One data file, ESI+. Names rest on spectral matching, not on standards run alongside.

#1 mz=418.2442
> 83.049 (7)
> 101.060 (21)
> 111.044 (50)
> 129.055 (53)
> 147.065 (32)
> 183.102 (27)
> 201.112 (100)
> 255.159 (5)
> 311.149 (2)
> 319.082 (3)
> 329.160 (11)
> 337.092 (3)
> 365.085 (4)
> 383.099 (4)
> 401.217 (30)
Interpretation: Level 3: C20H32O8 | [M+NH4]+ | (AA-BD)2 cylic or isomer | O=C1CCCCC(=O)OCCCCOC(=O)CCCCC(=O)OCCCCO1. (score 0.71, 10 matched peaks). Retention 51 s.
Peak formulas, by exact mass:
  m/z 401.217 C20H33O8+ (loss of NH3)
  m/z 255.159 C14H23O4+
  m/z 201.112 C10H17O4+
  m/z 183.102 C10H15O3+
  m/z 147.065 C6H11O4+
  m/z 129.055 C6H9O3+
  m/z 111.044 C6H7O2+
  m/z 101.060 C5H9O2+
  m/z 83.049 C5H7O+

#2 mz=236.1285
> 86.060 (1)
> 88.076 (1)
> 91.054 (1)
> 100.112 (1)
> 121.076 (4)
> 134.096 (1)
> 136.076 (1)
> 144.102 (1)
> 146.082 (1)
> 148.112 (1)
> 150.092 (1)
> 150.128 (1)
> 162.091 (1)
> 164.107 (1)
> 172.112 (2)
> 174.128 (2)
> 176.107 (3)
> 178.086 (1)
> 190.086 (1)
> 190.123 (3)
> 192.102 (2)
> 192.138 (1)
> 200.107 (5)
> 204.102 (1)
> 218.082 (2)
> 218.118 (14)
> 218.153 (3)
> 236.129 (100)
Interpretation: C13H18NO3+; most likely C13H17NO3 as [M+H]+. No structure assigned. Retention 42 s.
Structure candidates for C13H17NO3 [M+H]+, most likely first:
  8% Virosine B, O=C1C=C2CC3C(O)CC2(O1)C1CCCCN31
  4% O=C1C=C2CC(O)C3CC2(O1)C1CCCCN31
  88% something else
Peak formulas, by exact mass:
  m/z 236.129 C13H18NO3+ precursor
  m/z 218.118 C13H16NO2+ (loss of H2O)
  m/z 204.102 C12H14NO2+ (loss of CH4O)
  m/z 200.107 C13H14NO+ (loss of 2 H2O)
  m/z 192.138 C12H18NO+ (loss of CO2)
  m/z 192.102 C11H14NO2+ (loss of C2H4O)
  m/z 190.123 C12H16NO+ (loss of CH2O2)
  m/z 190.086 C11H12NO2+ (loss of C2H6O)
  m/z 178.086 C10H12NO2+ (loss of C3H6O)
  m/z 176.107 C11H14NO+ (loss of C2H4O2)
  m/z 174.128 C12H16N+ (loss of CH2O3)
  m/z 172.112 C12H14N+ (loss of CH2O2 + H2O)
  m/z 164.107 C10H14NO+ (loss of C3H4O2)
  m/z 162.091 C10H12NO+ (loss of C3H6O2)
  m/z 150.128 C10H16N+ (loss of C3H2O3)
  m/z 150.092 C9H12NO+ (loss of C4H6O2)
  m/z 148.112 C10H14N+ (loss of C3H4O3)
  m/z 146.082 C6H12NO3+ (loss of C7H6)
  m/z 144.102 C7H14NO2+ (loss of C6H4O)
  m/z 136.076 C8H10NO+
  m/z 134.096 C9H12N+
  m/z 100.112 C6H14N+
  m/z 91.054 C7H7+
  m/z 88.076 C4H10NO+
  m/z 86.060 C4H8NO+

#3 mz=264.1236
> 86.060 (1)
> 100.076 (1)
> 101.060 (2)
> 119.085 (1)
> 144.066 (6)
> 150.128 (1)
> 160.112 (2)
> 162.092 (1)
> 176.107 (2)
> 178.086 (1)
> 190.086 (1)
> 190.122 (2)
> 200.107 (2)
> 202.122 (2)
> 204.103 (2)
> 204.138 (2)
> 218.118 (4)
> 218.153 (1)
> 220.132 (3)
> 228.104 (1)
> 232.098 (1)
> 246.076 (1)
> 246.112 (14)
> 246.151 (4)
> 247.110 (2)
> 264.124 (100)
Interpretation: Ion formula C14H18NO4+; adduct and structure open. Retention 45 s.
Peak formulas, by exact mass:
  m/z 264.124 C14H18NO4+ precursor
  m/z 246.112 C14H16NO3+ (loss of H2O)
  m/z 218.118 C13H16NO2+ (loss of CH2O2)
  m/z 204.103 C12H14NO2+ (loss of C2H4O2)
  m/z 202.122 C13H16NO+ (loss of CH2O3)
  m/z 200.107 C13H14NO+ (loss of CH2O2 + H2O)
  m/z 190.086 C11H12NO2+ (loss of C3H6O2)
  m/z 178.086 C10H12NO2+ (loss of C4H6O2)
  m/z 176.107 C11H14NO+ (loss of C3H4O3)
  m/z 162.092 C10H12NO+
  m/z 160.112 C11H14N+
  m/z 150.128 C10H16N+
  m/z 144.066 C6H10NO3+
  m/z 119.085 C9H11+
  m/z 101.060 C5H9O2+
  m/z 100.076 C5H10NO+
  m/z 86.060 C4H8NO+

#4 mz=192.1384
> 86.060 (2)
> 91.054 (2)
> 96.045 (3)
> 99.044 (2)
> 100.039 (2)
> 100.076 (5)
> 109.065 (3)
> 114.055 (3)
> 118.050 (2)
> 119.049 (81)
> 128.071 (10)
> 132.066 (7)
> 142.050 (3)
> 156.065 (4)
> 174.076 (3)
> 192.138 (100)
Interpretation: Ion formula C12H18NO+; adduct and structure open. Likely class: Benzene and substituted derivatives. Retention 52 s.
Peak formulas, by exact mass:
  m/z 192.138 C12H18NO+ precursor
  m/z 119.049 C8H7O+ (loss of C4H11N)
  m/z 100.076 C5H10NO+ (loss of C7H8)

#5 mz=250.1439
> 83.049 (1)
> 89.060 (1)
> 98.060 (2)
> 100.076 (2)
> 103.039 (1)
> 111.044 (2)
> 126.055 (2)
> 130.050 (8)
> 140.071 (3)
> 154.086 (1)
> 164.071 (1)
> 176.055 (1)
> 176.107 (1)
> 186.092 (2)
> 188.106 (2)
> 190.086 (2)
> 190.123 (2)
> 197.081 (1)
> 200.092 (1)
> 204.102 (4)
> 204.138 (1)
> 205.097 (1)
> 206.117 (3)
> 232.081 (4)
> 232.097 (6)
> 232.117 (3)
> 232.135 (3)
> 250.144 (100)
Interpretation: Ion formula C14H20NO3+; adduct and structure open. Retention 59 s.
Peak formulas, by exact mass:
  m/z 250.144 C14H20NO3+ precursor
  m/z 206.117 C12H16NO2+ (loss of C2H4O)
  m/z 204.138 C13H18NO+ (loss of CH2O2)
  m/z 204.102 C12H14NO2+ (loss of C2H6O)
  m/z 190.123 C12H16NO+ (loss of C2H4O2)
  m/z 190.086 C11H12NO2+ (loss of C3H8O)
  m/z 188.106 C12H14NO+ (loss of C2H6O2)
  m/z 186.092 C12H12NO+ (loss of C2H8O2)
  m/z 176.107 C11H14NO+ (loss of C3H6O2)
  m/z 164.071 C9H10NO2+ (loss of C5H10O)
  m/z 154.086 C8H12NO2+ (loss of C6H8O)
  m/z 140.071 C7H10NO2+
  m/z 130.050 C5H8NO3+
  m/z 126.055 C6H8NO2+
  m/z 111.044 C6H7O2+
  m/z 103.039 C4H7O3+
  m/z 100.076 C5H10NO+
  m/z 98.060 C5H8NO+
  m/z 83.049 C5H7O+

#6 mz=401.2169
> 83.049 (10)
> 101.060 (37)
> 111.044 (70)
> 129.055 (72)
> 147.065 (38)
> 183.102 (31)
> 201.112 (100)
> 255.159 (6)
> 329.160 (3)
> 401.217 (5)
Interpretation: Ion formula C20H33O8+; adduct and structure open. Likely class: Carboxylic acids and derivatives. Retention 8 s.
Peak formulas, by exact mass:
  m/z 401.217 C20H33O8+ precursor
  m/z 255.159 C14H23O4+
  m/z 201.112 C10H17O4+
  m/z 183.102 C10H15O3+
  m/z 147.065 C6H11O4+
  m/z 129.055 C6H9O3+
  m/z 111.044 C6H7O2+
  m/z 101.060 C5H9O2+
  m/z 83.049 C5H7O+

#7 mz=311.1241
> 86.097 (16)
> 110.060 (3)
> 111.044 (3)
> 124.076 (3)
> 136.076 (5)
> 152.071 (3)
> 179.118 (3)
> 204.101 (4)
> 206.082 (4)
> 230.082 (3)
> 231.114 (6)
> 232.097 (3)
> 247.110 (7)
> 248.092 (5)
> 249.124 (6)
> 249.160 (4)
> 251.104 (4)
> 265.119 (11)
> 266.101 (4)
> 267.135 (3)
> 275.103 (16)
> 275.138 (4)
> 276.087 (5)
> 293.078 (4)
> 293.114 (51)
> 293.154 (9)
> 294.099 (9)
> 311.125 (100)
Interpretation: C14H19N2O6+; most likely C14H18N2O6 as [M+H]+. No structure assigned. Retention 61 s.
Peak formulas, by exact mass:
  m/z 311.125 C14H19N2O6+ precursor
  m/z 293.114 C14H17N2O5+ (loss of H2O)
  m/z 276.087 C14H14NO5+ (loss of H2O + NH3)
  m/z 275.103 C14H15N2O4+ (loss of 2 H2O)
  m/z 265.119 C13H17N2O4+ (loss of CH2O2)
  m/z 251.104 C12H15N2O4+ (loss of C2H4O2)
  m/z 249.124 C13H17N2O3+ (loss of CH2O3)
  m/z 248.092 C13H14NO4+ (loss of CH5NO2)
  m/z 232.097 C13H14NO3+ (loss of CH5NO3)
  m/z 231.114 C13H15N2O2+ (loss of CH4O4)
  m/z 230.082 C13H12NO3+ (loss of CH7NO3)
  m/z 206.082 C11H12NO3+
  m/z 204.101 C12H14NO2+
  m/z 179.118 C10H15N2O+
  m/z 152.071 C8H10NO2+
  m/z 136.076 C8H10NO+
  m/z 124.076 C7H10NO+
  m/z 111.044 C6H7O2+
  m/z 110.060 C6H8NO+
  m/z 86.097 C5H12N+

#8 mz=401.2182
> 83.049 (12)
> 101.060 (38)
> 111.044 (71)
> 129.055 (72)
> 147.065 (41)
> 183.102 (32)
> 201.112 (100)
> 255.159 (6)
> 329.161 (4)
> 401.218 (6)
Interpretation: Ion formula C20H33O8+; adduct and structure open. Likely class: Carboxylic acids and derivatives. Retention 28 s.
Peak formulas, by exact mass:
  m/z 401.218 C20H33O8+ precursor
  m/z 255.159 C14H23O4+
  m/z 201.112 C10H17O4+
  m/z 183.102 C10H15O3+
  m/z 147.065 C6H11O4+
  m/z 129.055 C6H9O3+
  m/z 111.044 C6H7O2+
  m/z 101.060 C5H9O2+
  m/z 83.049 C5H7O+

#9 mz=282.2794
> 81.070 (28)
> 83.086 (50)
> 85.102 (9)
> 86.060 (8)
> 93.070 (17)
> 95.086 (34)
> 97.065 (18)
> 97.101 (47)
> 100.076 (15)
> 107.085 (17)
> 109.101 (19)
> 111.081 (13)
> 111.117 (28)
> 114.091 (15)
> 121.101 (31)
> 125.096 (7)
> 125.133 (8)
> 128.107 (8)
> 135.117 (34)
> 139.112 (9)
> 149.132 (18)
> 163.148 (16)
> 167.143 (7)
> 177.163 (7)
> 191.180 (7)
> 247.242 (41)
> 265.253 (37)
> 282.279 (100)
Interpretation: Lipid FA 18:1 amide (C18H35NO, [M+H]+), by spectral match. Retention 29 s.
Peak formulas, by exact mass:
  m/z 282.279 C18H36NO+ precursor
  m/z 265.253 C18H33O+ (loss of NH3)
  m/z 247.242 C18H31+ (loss of H2O + NH3)
  m/z 167.143 C11H19O+
  m/z 149.132 C11H17+
  m/z 139.112 C9H15O+
  m/z 135.117 C10H15+
  m/z 128.107 C7H14NO+
  m/z 125.133 C9H17+
  m/z 125.096 C8H13O+
  m/z 121.101 C9H13+
  m/z 114.091 C6H12NO+
  m/z 111.117 C8H15+
  m/z 111.081 C7H11O+
  m/z 109.101 C8H13+
  m/z 107.085 C8H11+
  m/z 100.076 C5H10NO+
  m/z 97.101 C7H13+
  m/z 97.065 C6H9O+
  m/z 95.086 C7H11+
  m/z 93.070 C7H9+
  m/z 86.060 C4H8NO+
  m/z 85.102 C6H13+
  m/z 83.086 C6H11+
  m/z 81.070 C6H9+

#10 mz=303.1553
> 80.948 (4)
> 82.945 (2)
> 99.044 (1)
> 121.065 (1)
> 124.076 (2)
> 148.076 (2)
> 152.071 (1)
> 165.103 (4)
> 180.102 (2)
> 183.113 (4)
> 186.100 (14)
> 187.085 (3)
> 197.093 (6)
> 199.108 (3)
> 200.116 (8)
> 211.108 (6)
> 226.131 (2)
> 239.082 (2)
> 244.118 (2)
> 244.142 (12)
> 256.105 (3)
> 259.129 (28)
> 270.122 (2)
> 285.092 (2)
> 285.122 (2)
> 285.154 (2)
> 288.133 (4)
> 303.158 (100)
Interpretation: C13H22N2O6, [M+H]+: CN=C1CC(O)(CO)CC(NC(C(=O)O)C(C)O)=C1OC or an isomer (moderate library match). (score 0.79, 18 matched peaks). Retention 46 s.
Peak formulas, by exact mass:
  m/z 303.158 C13H23N2O6+ precursor
  m/z 288.133 C12H20N2O6+•
  m/z 259.129 C11H19N2O5+ (loss of C2H4O)
  m/z 199.108 C9H15N2O3+
  m/z 197.093 C9H13N2O3+
  m/z 183.113 C9H15N2O2+
  m/z 165.103 C9H13N2O+
  m/z 148.076 C9H10NO+
  m/z 124.076 C7H10NO+

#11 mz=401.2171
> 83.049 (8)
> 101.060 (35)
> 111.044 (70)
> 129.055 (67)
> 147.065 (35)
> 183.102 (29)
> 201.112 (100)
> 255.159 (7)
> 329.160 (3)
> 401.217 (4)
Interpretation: Ion formula C20H33O8+; adduct and structure open. Likely class: Carboxylic acids and derivatives. Retention 3 s.
Peak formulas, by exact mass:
  m/z 401.217 C20H33O8+ precursor
  m/z 255.159 C14H23O4+
  m/z 201.112 C10H17O4+
  m/z 183.102 C10H15O3+
  m/z 147.065 C6H11O4+
  m/z 129.055 C6H9O3+
  m/z 111.044 C6H7O2+
  m/z 101.060 C5H9O2+
  m/z 83.049 C5H7O+

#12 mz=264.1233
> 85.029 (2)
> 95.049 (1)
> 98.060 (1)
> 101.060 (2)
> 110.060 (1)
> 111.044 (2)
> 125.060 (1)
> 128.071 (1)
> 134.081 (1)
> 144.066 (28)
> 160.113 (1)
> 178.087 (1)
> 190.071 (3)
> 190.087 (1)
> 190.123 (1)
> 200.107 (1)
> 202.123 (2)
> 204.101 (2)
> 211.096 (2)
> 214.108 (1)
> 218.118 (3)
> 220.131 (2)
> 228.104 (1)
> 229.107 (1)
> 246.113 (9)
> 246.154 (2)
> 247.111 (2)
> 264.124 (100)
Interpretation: Ion formula C14H18NO4+; adduct and structure open. Retention 62 s.
Peak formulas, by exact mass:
  m/z 264.124 C14H18NO4+ precursor
  m/z 246.113 C14H16NO3+ (loss of H2O)
  m/z 218.118 C13H16NO2+ (loss of CH2O2)
  m/z 211.096 C11H15O4+ (loss of C3H3N)
  m/z 204.101 C12H14NO2+ (loss of C2H4O2)
  m/z 202.123 C13H16NO+ (loss of CH2O3)
  m/z 200.107 C13H14NO+ (loss of CH2O2 + H2O)
  m/z 178.087 C10H12NO2+ (loss of C4H6O2)
  m/z 144.066 C6H10NO3+
  m/z 111.044 C6H7O2+
  m/z 101.060 C5H9O2+
  m/z 98.060 C5H8NO+
  m/z 85.029 C4H5O2+

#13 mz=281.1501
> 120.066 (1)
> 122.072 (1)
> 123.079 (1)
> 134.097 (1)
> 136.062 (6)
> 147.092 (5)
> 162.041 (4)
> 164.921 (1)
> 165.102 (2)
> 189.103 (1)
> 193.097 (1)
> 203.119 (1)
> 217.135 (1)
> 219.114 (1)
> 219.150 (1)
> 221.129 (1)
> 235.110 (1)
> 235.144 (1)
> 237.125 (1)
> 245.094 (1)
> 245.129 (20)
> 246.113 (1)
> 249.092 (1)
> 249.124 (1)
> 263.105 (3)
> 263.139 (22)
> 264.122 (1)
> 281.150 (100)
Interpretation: Ion formula C14H21N2O4+; adduct and structure open. Retention 42 s.
Peak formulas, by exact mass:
  m/z 281.150 C14H21N2O4+ precursor
  m/z 263.139 C14H19N2O3+ (loss of H2O)
  m/z 249.124 C13H17N2O3+ (loss of CH4O)
  m/z 245.129 C14H17N2O2+ (loss of 2 H2O)
  m/z 235.144 C13H19N2O2+ (loss of CH2O2)
  m/z 219.150 C13H19N2O+ (loss of CH2O3)
  m/z 165.102 C9H13N2O+
  m/z 147.092 C9H11N2+

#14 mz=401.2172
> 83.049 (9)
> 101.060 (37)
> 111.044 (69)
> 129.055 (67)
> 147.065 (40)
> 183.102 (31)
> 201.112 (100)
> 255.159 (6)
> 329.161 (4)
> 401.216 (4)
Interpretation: Ion formula C20H33O8+; adduct and structure open. Retention 18 s.
Peak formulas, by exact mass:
  m/z 401.216 C20H33O8+ precursor
  m/z 329.161 C16H25O7+ (loss of C4H8O)
  m/z 255.159 C14H23O4+
  m/z 201.112 C10H17O4+
  m/z 183.102 C10H15O3+
  m/z 147.065 C6H11O4+
  m/z 129.055 C6H9O3+
  m/z 111.044 C6H7O2+
  m/z 101.060 C5H9O2+
  m/z 83.049 C5H7O+

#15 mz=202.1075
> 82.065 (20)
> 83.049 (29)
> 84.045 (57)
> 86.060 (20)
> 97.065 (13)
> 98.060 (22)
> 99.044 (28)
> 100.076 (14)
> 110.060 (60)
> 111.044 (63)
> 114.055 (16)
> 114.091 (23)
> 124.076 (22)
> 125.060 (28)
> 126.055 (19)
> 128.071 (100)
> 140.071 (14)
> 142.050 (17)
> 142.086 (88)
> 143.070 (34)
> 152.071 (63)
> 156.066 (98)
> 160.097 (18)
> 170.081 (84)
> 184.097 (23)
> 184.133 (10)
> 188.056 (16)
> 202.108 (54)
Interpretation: Ion formula C9H16NO4+; adduct and structure open. Retention 60 s.
Peak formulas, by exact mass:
  m/z 202.108 C9H16NO4+ precursor
  m/z 184.097 C9H14NO3+ (loss of H2O)
  m/z 170.081 C8H12NO3+ (loss of CH4O)
  m/z 160.097 C7H14NO3+ (loss of C2H2O)
  m/z 156.066 C7H10NO3+ (loss of C2H6O)
  m/z 152.071 C8H10NO2+ (loss of CH6O2)
  m/z 143.070 C7H11O3+ (loss of C2H5NO)
  m/z 142.086 C7H12NO2+ (loss of C2H4O2)
  m/z 142.050 C6H8NO3+ (loss of C3H8O)
  m/z 140.071 C7H10NO2+ (loss of C2H6O2)
  m/z 128.071 C6H10NO2+ (loss of C3H6O2)
  m/z 126.055 C6H8NO2+ (loss of C3H8O2)
  m/z 125.060 C7H9O2+ (loss of C2H7NO2)
  m/z 124.076 C7H10NO+ (loss of C2H6O3)
  m/z 114.091 C6H12NO+ (loss of C3H4O3)
  m/z 114.055 C5H8NO2+ (loss of C4H8O2)
  m/z 111.044 C6H7O2+ (loss of C3H9NO2)
  m/z 110.060 C6H8NO+ (loss of C3H8O3)
  m/z 100.076 C5H10NO+
  m/z 99.044 C5H7O2+
  m/z 98.060 C5H8NO+
  m/z 97.065 C6H9O+
  m/z 86.060 C4H8NO+
  m/z 84.045 C4H6NO+
  m/z 83.049 C5H7O+
  m/z 82.065 C5H8N+

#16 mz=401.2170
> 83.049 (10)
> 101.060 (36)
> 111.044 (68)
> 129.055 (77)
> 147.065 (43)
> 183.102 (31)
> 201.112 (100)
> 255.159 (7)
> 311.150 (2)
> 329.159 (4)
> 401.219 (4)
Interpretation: Ion formula C20H33O8+; adduct and structure open. Likely class: Carboxylic acids and derivatives. Retention 13 s.
Peak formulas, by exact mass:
  m/z 401.219 C20H33O8+ precursor
  m/z 255.159 C14H23O4+
  m/z 201.112 C10H17O4+
  m/z 183.102 C10H15O3+
  m/z 147.065 C6H11O4+
  m/z 129.055 C6H9O3+
  m/z 111.044 C6H7O2+
  m/z 101.060 C5H9O2+
  m/z 83.049 C5H7O+

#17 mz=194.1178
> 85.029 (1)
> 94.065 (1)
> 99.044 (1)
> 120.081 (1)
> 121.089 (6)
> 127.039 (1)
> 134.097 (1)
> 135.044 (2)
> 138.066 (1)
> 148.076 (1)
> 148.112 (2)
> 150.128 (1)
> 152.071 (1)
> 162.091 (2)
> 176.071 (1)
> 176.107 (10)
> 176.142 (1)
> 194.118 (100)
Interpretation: Ion formula C11H16NO2+; adduct and structure open. Retention 40 s.
Peak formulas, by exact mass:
  m/z 194.118 C11H16NO2+ precursor
  m/z 176.107 C11H14NO+ (loss of H2O)
  m/z 162.091 C10H12NO+ (loss of CH4O)
  m/z 152.071 C8H10NO2+ (loss of C3H6)
  m/z 150.128 C10H16N+ (loss of CO2)
  m/z 148.112 C10H14N+ (loss of CH2O2)
  m/z 148.076 C9H10NO+ (loss of C2H6O)
  m/z 135.044 C8H7O2+ (loss of C3H9N)
  m/z 134.097 C9H12N+ (loss of C2H4O2)
  m/z 121.089 C8H11N+•
  m/z 120.081 C8H10N+ (loss of C3H6O2)
  m/z 99.044 C5H7O2+ (loss of C6H9N)
  m/z 94.065 C6H8N+
  m/z 85.029 C4H5O2+

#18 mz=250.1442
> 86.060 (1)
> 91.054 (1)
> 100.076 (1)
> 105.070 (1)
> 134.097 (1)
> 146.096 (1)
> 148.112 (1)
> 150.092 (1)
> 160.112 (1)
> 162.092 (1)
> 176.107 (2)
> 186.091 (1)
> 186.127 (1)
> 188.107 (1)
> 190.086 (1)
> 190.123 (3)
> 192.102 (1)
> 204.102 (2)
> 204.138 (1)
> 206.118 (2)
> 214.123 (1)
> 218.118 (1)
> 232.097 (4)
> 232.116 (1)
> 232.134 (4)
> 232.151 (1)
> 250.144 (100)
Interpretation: Ion formula C14H20NO3+; adduct and structure open. Retention 41 s.
Peak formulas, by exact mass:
  m/z 250.144 C14H20NO3+ precursor
  m/z 232.134 C14H18NO2+ (loss of H2O)
  m/z 218.118 C13H16NO2+ (loss of CH4O)
  m/z 214.123 C14H16NO+ (loss of 2 H2O)
  m/z 206.118 C12H16NO2+ (loss of C2H4O)
  m/z 204.138 C13H18NO+ (loss of CH2O2)
  m/z 204.102 C12H14NO2+ (loss of C2H6O)
  m/z 192.102 C11H14NO2+ (loss of C3H6O)
  m/z 190.123 C12H16NO+ (loss of C2H4O2)
  m/z 190.086 C11H12NO2+ (loss of C3H8O)
  m/z 188.107 C12H14NO+ (loss of C2H6O2)
  m/z 186.127 C13H16N+ (loss of CH2O2 + H2O)
  m/z 186.091 C12H12NO+ (loss of C2H8O2)
  m/z 176.107 C11H14NO+ (loss of C3H6O2)
  m/z 162.092 C10H12NO+ (loss of C4H8O2)
  m/z 160.112 C11H14N+ (loss of C3H6O3)
  m/z 150.092 C9H12NO+
  m/z 148.112 C10H14N+
  m/z 146.096 C10H12N+
  m/z 134.097 C9H12N+
  m/z 105.070 C8H9+
  m/z 100.076 C5H10NO+
  m/z 91.054 C7H7+
  m/z 86.060 C4H8NO+

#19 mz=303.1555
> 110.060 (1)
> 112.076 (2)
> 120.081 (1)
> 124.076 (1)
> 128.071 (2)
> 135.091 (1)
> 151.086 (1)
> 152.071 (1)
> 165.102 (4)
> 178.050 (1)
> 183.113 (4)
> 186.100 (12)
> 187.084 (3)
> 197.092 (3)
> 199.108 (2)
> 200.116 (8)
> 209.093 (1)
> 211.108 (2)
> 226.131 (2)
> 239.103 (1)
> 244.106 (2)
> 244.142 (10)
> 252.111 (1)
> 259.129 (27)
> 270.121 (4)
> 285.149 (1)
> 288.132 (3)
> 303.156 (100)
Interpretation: Ion formula C13H23N2O6+; adduct and structure open. Retention 54 s.
Peak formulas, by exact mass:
  m/z 303.156 C13H23N2O6+ precursor
  m/z 288.132 C12H20N2O6+•
  m/z 270.121 C12H18N2O5+•
  m/z 259.129 C11H19N2O5+ (loss of C2H4O)
  m/z 239.103 C11H15N2O4+ (loss of C2H8O2)
  m/z 211.108 C10H15N2O3+ (loss of C3H8O3)
  m/z 199.108 C9H15N2O3+
  m/z 197.092 C9H13N2O3+
  m/z 183.113 C9H15N2O2+
  m/z 165.102 C9H13N2O+
  m/z 151.086 C8H11N2O+
  m/z 128.071 C6H10NO2+
  m/z 112.076 C6H10NO+
  m/z 110.060 C6H8NO+

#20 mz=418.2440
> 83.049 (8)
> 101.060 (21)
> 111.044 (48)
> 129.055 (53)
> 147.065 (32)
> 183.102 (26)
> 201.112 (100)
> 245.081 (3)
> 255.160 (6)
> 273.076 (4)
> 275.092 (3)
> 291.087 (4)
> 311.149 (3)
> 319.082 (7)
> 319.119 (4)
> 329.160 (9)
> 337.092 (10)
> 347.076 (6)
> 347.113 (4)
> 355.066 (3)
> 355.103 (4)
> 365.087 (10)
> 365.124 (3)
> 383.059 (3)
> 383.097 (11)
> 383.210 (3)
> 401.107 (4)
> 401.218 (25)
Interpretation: Ion formula C20H36NO8+; adduct and structure open. Retention 57 s.
Peak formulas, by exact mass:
  m/z 401.218 C20H33O8+ (loss of NH3)
  m/z 329.160 C16H25O7+ (loss of C4H11NO)
  m/z 255.160 C14H23O4+
  m/z 201.112 C10H17O4+
  m/z 183.102 C10H15O3+
  m/z 147.065 C6H11O4+
  m/z 129.055 C6H9O3+
  m/z 111.044 C6H7O2+
  m/z 101.060 C5H9O2+
  m/z 83.049 C5H7O+

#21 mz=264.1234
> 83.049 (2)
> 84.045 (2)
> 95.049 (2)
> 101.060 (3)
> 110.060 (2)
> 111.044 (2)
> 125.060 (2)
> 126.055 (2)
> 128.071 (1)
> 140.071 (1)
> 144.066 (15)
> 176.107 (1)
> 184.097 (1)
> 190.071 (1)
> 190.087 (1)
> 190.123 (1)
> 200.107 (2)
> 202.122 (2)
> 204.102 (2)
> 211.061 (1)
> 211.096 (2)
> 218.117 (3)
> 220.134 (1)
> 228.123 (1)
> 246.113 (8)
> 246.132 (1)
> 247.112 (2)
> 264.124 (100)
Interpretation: Ion formula C14H18NO4+; adduct and structure open. Retention 56 s.
Peak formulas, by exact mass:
  m/z 264.124 C14H18NO4+ precursor
  m/z 246.113 C14H16NO3+ (loss of H2O)
  m/z 220.134 C13H18NO2+ (loss of CO2)
  m/z 218.117 C13H16NO2+ (loss of CH2O2)
  m/z 211.096 C11H15O4+ (loss of C3H3N)
  m/z 204.102 C12H14NO2+ (loss of C2H4O2)
  m/z 202.122 C13H16NO+ (loss of CH2O3)
  m/z 200.107 C13H14NO+ (loss of CH2O2 + H2O)
  m/z 190.123 C12H16NO+ (loss of C2H2O3)
  m/z 190.087 C11H12NO2+ (loss of C3H6O2)
  m/z 184.097 C9H14NO3+ (loss of C5H4O)
  m/z 176.107 C11H14NO+ (loss of C3H4O3)
  m/z 144.066 C6H10NO3+
  m/z 140.071 C7H10NO2+
  m/z 128.071 C6H10NO2+
  m/z 126.055 C6H8NO2+
  m/z 125.060 C7H9O2+
  m/z 111.044 C6H7O2+
  m/z 110.060 C6H8NO+
  m/z 101.060 C5H9O2+
  m/z 95.049 C6H7O+
  m/z 84.045 C4H6NO+
  m/z 83.049 C5H7O+

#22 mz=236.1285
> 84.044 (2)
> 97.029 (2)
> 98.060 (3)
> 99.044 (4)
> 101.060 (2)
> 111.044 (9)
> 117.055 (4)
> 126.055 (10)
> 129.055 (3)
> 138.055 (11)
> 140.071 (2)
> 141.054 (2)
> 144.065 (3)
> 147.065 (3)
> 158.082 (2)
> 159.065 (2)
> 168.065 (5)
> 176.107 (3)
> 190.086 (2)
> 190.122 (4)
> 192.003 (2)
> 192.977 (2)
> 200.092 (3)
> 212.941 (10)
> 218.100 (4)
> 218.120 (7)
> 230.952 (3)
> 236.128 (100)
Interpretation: Ion formula C13H18NO3+; adduct and structure open. Retention 51 s.
Peak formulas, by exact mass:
  m/z 236.128 C13H18NO3+ precursor
  m/z 190.086 C11H12NO2+ (loss of C2H6O)
  m/z 176.107 C11H14NO+ (loss of C2H4O2)
  m/z 168.065 C8H10NO3+ (loss of C5H8)
  m/z 158.082 C7H12NO3+ (loss of C6H6)
  m/z 144.065 C6H10NO3+ (loss of C7H8)
  m/z 141.054 C7H9O3+ (loss of C6H9N)
  m/z 140.071 C7H10NO2+ (loss of C6H8O)
  m/z 138.055 C7H8NO2+ (loss of C6H10O)
  m/z 129.055 C6H9O3+
  m/z 126.055 C6H8NO2+
  m/z 117.055 C5H9O3+
  m/z 111.044 C6H7O2+
  m/z 101.060 C5H9O2+
  m/z 99.044 C5H7O2+
  m/z 98.060 C5H8NO+
  m/z 97.029 C5H5O2+
  m/z 84.044 C4H6NO+

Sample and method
Source given for the study: environmental samples
Instrument: Q Exactive
Study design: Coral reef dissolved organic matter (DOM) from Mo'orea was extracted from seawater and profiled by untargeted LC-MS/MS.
Method: Q Exactive LC-MS/MS, PPL extract
Material: seawater DOM (PPL extract)
Setting: coral reef, Mo'orea
Study: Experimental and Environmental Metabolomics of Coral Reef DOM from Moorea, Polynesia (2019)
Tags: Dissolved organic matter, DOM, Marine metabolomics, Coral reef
